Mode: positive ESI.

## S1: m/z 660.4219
up to 5% | 272.2017 [C18H26NO+], 107.0854 [C8H11+], 154.1231 [C9H16NO+], 124.0759 [C7H10NO+], 138.0915 [C8H12NO+]
5 to 20% | 98.0966 [C6H12N+], 624.4004 [C36H54N3O6+], 124.1123 [C8H14N+]
20 to 50% | 642.4111 [C36H56N3O7+]
over 50% | 660.4230 [C36H58N3O8+ (precursor)]
Annotation?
Ion C36H58N3O8+; neutral C36H57N3O8, RDBE 10; structure open. Eluted at 468 s.

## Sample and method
Source given for the study: environmental samples
Mass spectrometer: Q Exactive
Run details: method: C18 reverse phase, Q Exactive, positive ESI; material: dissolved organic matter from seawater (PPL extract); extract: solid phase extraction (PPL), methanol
Data set: Lab ETNP 2017 and 2018
